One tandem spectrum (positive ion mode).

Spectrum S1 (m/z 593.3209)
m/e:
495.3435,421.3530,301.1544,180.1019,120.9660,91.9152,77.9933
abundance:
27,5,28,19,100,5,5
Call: No annotation. Elutes at 6.6 min.

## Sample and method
Species: Rattus
Instrument: Q Exactive
Preparation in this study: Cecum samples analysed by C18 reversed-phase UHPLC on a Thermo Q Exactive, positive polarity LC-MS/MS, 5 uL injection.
Material: cecum
Method: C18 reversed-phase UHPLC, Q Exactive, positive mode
Study: SEED - Rat Cecum
